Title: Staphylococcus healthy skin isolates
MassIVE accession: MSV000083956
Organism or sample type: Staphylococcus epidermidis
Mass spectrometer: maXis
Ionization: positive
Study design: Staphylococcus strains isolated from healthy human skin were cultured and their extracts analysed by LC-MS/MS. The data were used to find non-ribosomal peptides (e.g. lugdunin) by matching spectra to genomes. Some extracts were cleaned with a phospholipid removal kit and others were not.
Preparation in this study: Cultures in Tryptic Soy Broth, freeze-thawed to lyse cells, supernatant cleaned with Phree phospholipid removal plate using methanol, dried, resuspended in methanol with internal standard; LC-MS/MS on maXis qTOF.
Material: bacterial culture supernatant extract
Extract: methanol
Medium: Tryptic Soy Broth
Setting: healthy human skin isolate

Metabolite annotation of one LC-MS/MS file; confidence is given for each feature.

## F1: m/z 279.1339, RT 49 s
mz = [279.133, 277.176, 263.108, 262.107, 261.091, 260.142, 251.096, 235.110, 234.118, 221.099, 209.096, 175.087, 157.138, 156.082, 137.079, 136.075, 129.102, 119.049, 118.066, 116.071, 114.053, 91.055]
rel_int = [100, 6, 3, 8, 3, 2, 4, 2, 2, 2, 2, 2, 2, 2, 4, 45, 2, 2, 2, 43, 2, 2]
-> Level 3: C14H18N2O4 | [M+H]+ | tyrosyl-proline or isomer | C(=O)(O)C1CCCN1C(=O)C(N)Cc1ccc(O)cc1. Class: Carboxylic acids and derivatives.
Assigned peaks: 279.133 precursor; 262.107 C14H16NO4+ (loss of NH3); 136.075 C8H10NO+ (loss of C6H9NO3); 119.049 C8H7O+ (loss of C6H12N2O3); 116.071 C5H10NO2+ (loss of C9H9NO2); 114.053 C5H8NO2+ (loss of C9H11NO2); 91.055 C7H7+ (loss of C7H12N2O4)

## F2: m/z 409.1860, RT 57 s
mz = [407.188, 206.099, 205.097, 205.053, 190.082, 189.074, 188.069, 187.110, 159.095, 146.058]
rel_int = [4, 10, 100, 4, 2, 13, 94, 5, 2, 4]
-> Composition C22H25N4O4+; not identified further. Likely class: Indoles and derivatives.
Assigned peaks: 205.097 C11H13N2O2+; 188.069 C11H10NO2+

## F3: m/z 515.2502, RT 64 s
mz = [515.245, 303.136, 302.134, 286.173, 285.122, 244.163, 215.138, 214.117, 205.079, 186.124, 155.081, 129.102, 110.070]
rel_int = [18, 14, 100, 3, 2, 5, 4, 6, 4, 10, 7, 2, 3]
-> Ion C21H35N6O9+, likely [M+H]+ of C21H34N6O9; structure open.
Structure candidates for C21H34N6O9 [M+H]+, most likely first: 0.13 CC(C)C(NC(=O)C(N)CC(N)=O)C(=O)N1CCCC1C(=O)NCC(=O)NC(CCC(=O)O)C(=O)O (in silico); 0.87 none of these
Assigned peaks: 515.245 precursor; 302.134 C12H20N3O6+; 244.163 C11H22N3O3+; 186.124 C8H16N3O2+; 155.081 C7H11N2O2+

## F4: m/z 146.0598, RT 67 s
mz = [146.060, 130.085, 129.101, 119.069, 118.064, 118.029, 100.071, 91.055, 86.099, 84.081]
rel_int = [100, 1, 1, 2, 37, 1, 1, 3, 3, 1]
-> Composition C9H8NO+; not identified further.
Assigned peaks: 146.060 precursor; 118.064 C8H8N+ (loss of CO); 91.055 C7H7+ (loss of C2HNO)

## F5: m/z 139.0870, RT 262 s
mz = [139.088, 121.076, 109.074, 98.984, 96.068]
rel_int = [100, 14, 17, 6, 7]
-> Ion C7H11N2O+, likely [M+H]+ of C7H10N2O; structure open.
Structure candidates for C7H10N2O [M+H]+, most likely first: 0.26 4,4a,5,8-tetrahydro-2H-pyrido[2,3-d][1,3]oxazine, C1=CNC2=NCOCC2C1; 0.06 (3-amino-2-methyl-4-pyridinyl)methanol, Cc1nccc(CO)c1N; 0.06 5-methyl-2-(oxiran-2-ylmethyl)-1H-imidazole, Cc1cnc(CC2CO2)[nH]1; 0.62 none of these
Assigned peaks: 139.088 precursor; 121.076 C7H9N2+ (loss of H2O); 109.074 C6H9N2+ (loss of CH2O)

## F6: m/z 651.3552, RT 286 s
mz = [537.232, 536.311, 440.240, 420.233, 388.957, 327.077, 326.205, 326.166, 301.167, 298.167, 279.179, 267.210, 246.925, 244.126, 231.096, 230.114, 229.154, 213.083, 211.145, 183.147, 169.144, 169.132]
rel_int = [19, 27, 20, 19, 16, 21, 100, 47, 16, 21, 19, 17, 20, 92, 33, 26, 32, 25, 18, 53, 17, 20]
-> Not annotated.

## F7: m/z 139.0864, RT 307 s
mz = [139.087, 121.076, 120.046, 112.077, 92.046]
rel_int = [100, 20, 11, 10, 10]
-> Ion C7H11N2O+, likely [M+H]+ of C7H10N2O; structure open.
Structure candidates for C7H10N2O [M+H]+, most likely first: 0.37 (5-cyclopropyl-1H-imidazol-2-yl)methanol, OCc1ncc(C2CC2)[nH]1; 0.18 N-(1,3-dimethyl-2-pyridinylidene)hydroxylamine, Cc1cccn(C)c1=NO; 0.04 (4-amino-5-methyl-3-pyridinyl)methanol, Cc1cncc(CO)c1N; 0.03 2-amino-1-pyridin-2-ylethanol, NCC(O)c1ccccn1; 0.38 none of these
Assigned peaks: 139.087 precursor; 121.076 C7H9N2+ (loss of H2O); 112.077 C6H10NO+ (loss of HCN)

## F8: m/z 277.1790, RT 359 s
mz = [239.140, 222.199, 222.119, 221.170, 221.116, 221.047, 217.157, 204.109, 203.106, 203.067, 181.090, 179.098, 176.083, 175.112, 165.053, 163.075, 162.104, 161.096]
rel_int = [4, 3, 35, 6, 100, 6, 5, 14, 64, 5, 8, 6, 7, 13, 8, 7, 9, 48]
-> Composition C17H25O3+; not identified further.
Assigned peaks: 221.116 C13H17O3+ (loss of C4H8); 217.157 C15H21O+ (loss of C2H4O2); 203.106 C13H15O2+ (loss of C4H10O); 175.112 C12H15O+ (loss of C5H10O2); 165.053 C9H9O3+ (loss of C8H16); 163.075 C10H11O2+ (loss of C7H14O); 161.096 C11H13O+ (loss of C6H12O2)

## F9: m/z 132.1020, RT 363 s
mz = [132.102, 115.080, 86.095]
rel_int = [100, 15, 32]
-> Ion C6H14NO2+, likely [M+H]+ of C6H13NO2; structure open. Likely class: Carboxylic acids and derivatives.
Structure candidates for C6H13NO2 [M+H]+, most likely first: 0.12 Leucine, CC(C)CC(N)C(=O)O; 0.05 Isoleucine, CCC(C)C(N)C(=O)O; 0.83 none of these
Assigned peaks: 132.102 precursor; 86.095 C5H12N+ (loss of CH2O2)

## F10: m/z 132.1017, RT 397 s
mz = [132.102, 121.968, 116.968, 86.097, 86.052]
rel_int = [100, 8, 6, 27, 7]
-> Ion C6H14NO2+, likely [M+H]+ of C6H13NO2; structure open. Likely class: Carboxylic acids and derivatives.
Structure candidates for C6H13NO2 [M+H]+, most likely first: 0.30 Isoleucine, CCC(C)C(N)C(=O)O; 0.04 Leucine, CC(C)CC(N)C(=O)O; 0.66 none of these
Assigned peaks: 132.102 precursor; 86.097 C5H12N+ (loss of CH2O2)

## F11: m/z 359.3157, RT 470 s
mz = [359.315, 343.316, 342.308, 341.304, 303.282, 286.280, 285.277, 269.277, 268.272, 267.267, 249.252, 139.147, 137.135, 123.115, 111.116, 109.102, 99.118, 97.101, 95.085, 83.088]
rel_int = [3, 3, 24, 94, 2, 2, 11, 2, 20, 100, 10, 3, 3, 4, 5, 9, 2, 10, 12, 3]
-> Composition C21H43O4+; not identified further. Likely class: Glycerolipids.
Assigned peaks: 359.315 precursor; 341.304 C21H41O3+ (loss of H2O); 285.277 C18H37O2+ (loss of C3H6O2); 267.267 C18H35O+ (loss of C3H8O3); 111.116 C8H15+; 109.102 C8H13+; 97.101 C7H13+; 95.085 C7H11+

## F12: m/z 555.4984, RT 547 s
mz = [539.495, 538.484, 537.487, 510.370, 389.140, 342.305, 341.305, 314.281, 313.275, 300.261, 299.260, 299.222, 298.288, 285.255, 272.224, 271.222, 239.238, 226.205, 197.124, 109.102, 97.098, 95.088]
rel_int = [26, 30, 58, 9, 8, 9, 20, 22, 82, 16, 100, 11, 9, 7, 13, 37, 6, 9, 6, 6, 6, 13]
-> Ion C34H67O5+, likely [M+H]+ of C34H66O5; structure open. Likely class: Glycerolipids.
Assigned peaks: 537.487 C34H65O4+ (loss of H2O); 341.305 C21H41O3+; 313.275 C19H37O3+; 299.260 C18H35O3+; 299.222 C17H31O4+; 285.255 C21H33+; 239.238 C16H31O+; 109.102 C8H13+

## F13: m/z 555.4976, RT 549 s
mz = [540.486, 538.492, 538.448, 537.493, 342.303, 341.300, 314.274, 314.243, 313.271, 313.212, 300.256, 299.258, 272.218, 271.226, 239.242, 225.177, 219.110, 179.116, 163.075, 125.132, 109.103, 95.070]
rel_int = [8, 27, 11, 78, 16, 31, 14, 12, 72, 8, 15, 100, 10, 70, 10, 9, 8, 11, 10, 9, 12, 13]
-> Ion C34H67O5+, likely [M+H]+ of C34H66O5; structure open. Likely class: Glycerolipids.
Assigned peaks: 537.493 C34H65O4+ (loss of H2O); 313.271 C19H37O3+; 299.258 C18H35O3+; 271.226 C16H31O3+; 163.075 C10H11O2+; 125.132 C9H17+; 109.103 C8H13+
